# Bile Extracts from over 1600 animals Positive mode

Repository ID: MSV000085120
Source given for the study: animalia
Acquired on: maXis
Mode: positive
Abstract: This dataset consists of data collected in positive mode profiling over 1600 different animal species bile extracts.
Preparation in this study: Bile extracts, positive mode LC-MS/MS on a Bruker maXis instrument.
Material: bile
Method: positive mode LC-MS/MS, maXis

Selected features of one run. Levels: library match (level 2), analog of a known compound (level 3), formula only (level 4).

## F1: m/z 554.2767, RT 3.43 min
strong (>30%): 148.007 [C4H6NO3S+] 500.243
medium (5-30%): 518.253 501.250 536.257 502.247 365.243 519.264 500.050 202.009 518.173 347.236
weak (<5%): 500.103 150.005 [C3H4NO6+]
C26H45NNaO8S+; most likely C26H45NO8S as [M+Na]+. No structure assigned.
Candidates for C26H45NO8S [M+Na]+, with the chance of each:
- CC(CC(O)C(=O)NCCS(=O)(=O)O)C1CCC2C3C(O)CC4CC(O)CCC4(C)C3CC(O)C12C: 39%
- CC(CC(O)C(=O)NCCS(=O)(=O)O)C1CC(O)C2C3C(O)CC4CC(O)CCC4(C)C3CCC12C: 5%
- other: 56%

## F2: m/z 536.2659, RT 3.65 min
strong (>30%): 148.007 [C4H6NO3S+] 484.248
medium (5-30%): 502.257 462.267 126.026 463.271 337.251 485.249 520.262 518.220 319.245 501.226 500.210 503.265
Composition C26H43NNaO7S+; not identified further. Class: Steroids and steroid derivatives.

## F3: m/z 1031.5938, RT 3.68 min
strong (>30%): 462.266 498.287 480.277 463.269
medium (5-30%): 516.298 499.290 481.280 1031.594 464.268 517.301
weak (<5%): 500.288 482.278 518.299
Composition C52H91N2O14S2+; not identified further. Class: Steroids and steroid derivatives.

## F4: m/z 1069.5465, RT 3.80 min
strong (>30%): 462.267 500.215 538.284 518.224 463.267 961.464
medium (5-30%): 501.218 962.489 [C49H81KNO11S2+] 480.276 502.255 560.264 979.498 498.284 539.289
Composition C52H90KN2O14S2+; not identified further. This ion alone may not settle the call.

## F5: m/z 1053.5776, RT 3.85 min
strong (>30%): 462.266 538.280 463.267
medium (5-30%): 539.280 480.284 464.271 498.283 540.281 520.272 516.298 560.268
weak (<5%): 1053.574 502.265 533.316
Composition C52H90N2NaO14S2+; not identified further. Class: Steroids and steroid derivatives.

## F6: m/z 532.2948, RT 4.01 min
strong (>30%): 253.195 [C19H25+] 478.262 [C26H40NO5S+ (loss of 3 H2O)] 126.025 335.232 159.119 460.247 [C26H38NO4S+ (loss of H8O4)] 271.206 [C19H27O+] 307.242 [C23H31+] 479.256 199.149 [C15H19+] 224.061 [C7H14NO5S+] 462.272 255.211 [C19H27+]
medium (5-30%): 213.162 [C16H21+]
C26H46NO8S+; most likely C26H45NO8S as [M+H]+. No structure assigned. Class: Steroids and steroid derivatives.

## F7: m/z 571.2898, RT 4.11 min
strong (>30%): 473.321 [C27H46NaO5+ (loss of H2O4S)] 491.337 [C27H48NaO6+ (loss of SO3)] 455.316 474.322
medium (5-30%): 456.316 473.238 492.338 492.298
weak (<5%): 126.015 510.317 229.070 554.256 503.315 474.240
C27H48NaO9S+; most likely C27H48O9S as [M+Na]+. No structure assigned. Class: Steroids and steroid derivatives.

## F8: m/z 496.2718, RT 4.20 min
strong (>30%): 371.256 [C24H35O3+] 126.024 [C2H8NO3S+] 208.063 372.254
medium (5-30%): 173.100 [C9H17OS+] 335.235 [C24H31O+] 197.136 [C12H21S+] 159.119 [C12H15+] 460.257 [C26H38NO4S+ (loss of 2 H2O)] 353.247 337.254 147.119 [C8H19S+] 227.142 [C16H19O+] 223.150
Tentative composition C26H42NO6S+. Class: Steroids and steroid derivatives.

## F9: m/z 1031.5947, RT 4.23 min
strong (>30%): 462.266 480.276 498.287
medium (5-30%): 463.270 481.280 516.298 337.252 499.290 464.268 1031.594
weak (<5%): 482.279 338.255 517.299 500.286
Composition C52H91N2O14S2+; not identified further.

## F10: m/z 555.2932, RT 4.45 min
strong (>30%): 457.328 [C27H46NaO4+ (loss of H2O4S)] 475.337 [C27H48NaO5+ (loss of SO3)]
medium (5-30%): 458.332 476.339 536.224
weak (<5%): 537.202 473.322 455.315 184.076 457.217 459.333 185.138 476.288 217.997
C27H48NaO8S+; most likely C27H48O8S as [M+Na]+. No structure assigned.
Candidates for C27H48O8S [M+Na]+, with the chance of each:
- CC(CO)C(CCC(C)C1CCC2C3C(O)CC4CC(O)CCC4(C)C3CC(O)C12C)OS(=O)(=O)O (in silico): 7%
- CC(CCCC(CO)CO)C1CCC2C3C(O)CC4CC(OS(=O)(=O)O)CCC4(C)C3CC(O)C12C: 3%
- other: 90%

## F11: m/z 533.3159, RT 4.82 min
strong (>30%): 399.324 381.316 [C24H45OS+]
medium (5-30%): 400.329 382.320 213.168 [C13H25S+] 159.118 [C12H15+] 253.192 462.275 399.258 227.180 [C17H23+] 161.138 255.208 417.336 [C24H49O3S+] 480.288
[M+H]+ of C27H48O8S; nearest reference CC(CCCC(C)(O)COS(=O)(=O)O)C1CCC2C3C(O)CC4CC(O)CCC4(C)C3CC(O)C12C, or a close isomer. (Steroids and steroid derivatives)

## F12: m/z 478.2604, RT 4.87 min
strong (>30%): 353.249 126.025 217.159 [C15H21O+] 335.236 [C24H31O+] 208.066 [C7H14NO4S+] 478.262 [C26H40NO5S+ (precursor)] 175.113 [C12H15O+] 161.099 [C8H17OS+]
medium (5-30%): 157.105 [C9H17S+] 354.249 [C20H36NO2S+] 145.106 [C8H17S+] 189.130 [C10H21OS+] 229.163 [C13H25OS+] 177.131 [C9H21OS+]
C26H40NO5S+; most likely C26H39NO5S as [M+H]+. No structure assigned.
Candidates, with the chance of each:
- CC(CCC(=O)NCCS(=O)(=O)O)C1CCC2C3C=CC4=CC(=O)CCC4(C)C3CCC12C as [M+H]+ (in silico): 17%
- CC(CCC(=O)NCCS(=O)(=O)O)C1CCC2C3C(O)CC4=CC(=O)CCC4(C)C3CCC12C as [M+H-H2O]+: 6%
- other: 77%

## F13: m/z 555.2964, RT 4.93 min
strong (>30%): 457.328 [C27H46NaO4+ (loss of H2O4S)] 475.337 [C27H48NaO5+ (loss of SO3)]
medium (5-30%): 439.318 [C24H48NaO3S+] 458.330 440.321 476.341 459.332
weak (<5%): 504.319 534.212 475.268 381.322 458.257 493.324 379.297
C27H48NaO8S+; most likely C27H48O8S as [M+Na]+. No structure assigned. Class: Steroids and steroid derivatives.

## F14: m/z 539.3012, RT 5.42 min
strong (>30%): 441.333 [C27H46NaO3+ (loss of H2O4S)]
medium (5-30%): 442.338 459.335 443.338
weak (<5%): 460.346 184.073 383.330
C27H48NaO7S+; most likely C27H48O7S as [M+Na]+. No structure assigned. Class: Steroids and steroid derivatives.

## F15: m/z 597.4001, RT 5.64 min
strong (>30%): 367.333 [C27H43+] 141.023
medium (5-30%): 368.336 203.182 215.178 [C16H23+] 255.210 [C19H27+] 201.166 [C15H21+] 189.167 109.101 [C8H13+] 385.345 [C27H45O+] 241.196 [C18H25+] 161.137 257.229 [C19H29+] 259.243 [C19H31+]
C33H57O9+; most likely C33H56O9 as [M+H]+. No structure assigned.

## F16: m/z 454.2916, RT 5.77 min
strong (>30%): 313.272 [C19H37O3+]
medium (5-30%): 314.277 257.248 [C16H33O2+] 282.279 [C18H36NO+] 239.241
weak (<5%): 109.104 283.277 314.225 123.120 275.263 221.229
LPE 16:0, C21H44NO7P, [M+H]+; lysophosphatidylethanolamine by its class-specific fragments. Branching and the place of the chain on the backbone are not determined.

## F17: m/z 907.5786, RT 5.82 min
strong (>30%): 313.272 [C19H37O3+] 454.290
medium (5-30%): 436.281 314.277 455.294 393.238 282.279 [C18H36NO+] 437.283 216.065
weak (<5%): 456.299 315.279 394.241
Composition C42H89N2O14P2+; not identified further.

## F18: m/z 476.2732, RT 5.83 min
strong (>30%): 433.231 [C19H39NaO7P+ (loss of C2H5N)] 313.272 [C19H37O3+]
medium (5-30%): 195.004 434.233 314.274 449.197 415.222 [C19H37NaO6P+ (loss of C2H7NO)] 308.944 467.203 228.978 353.264 [C19H38NaO4+] 190.965 120.968 [C2H2O4P+] 337.269
Tentative: LPE 16:0 (C21H44NO7P, [M+Na]+). Branching and the place of the chain on the backbone are not determined.

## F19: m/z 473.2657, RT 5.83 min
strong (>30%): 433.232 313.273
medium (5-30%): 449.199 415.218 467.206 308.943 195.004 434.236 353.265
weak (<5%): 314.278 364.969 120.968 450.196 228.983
Unknown.

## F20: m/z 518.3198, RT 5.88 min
strong (>30%): 459.246 [C21H41NaO7P+ (loss of C3H9N)] 184.075 104.110
medium (5-30%): 313.271 [C19H37O3+] 146.984 460.248 518.320 [C24H50NNaO7P+ (precursor)]
weak (<5%): 314.278 415.223 478.328 461.254 216.979 185.081
[M+Na]+ of LPC 16:0, C24H50NO7P.
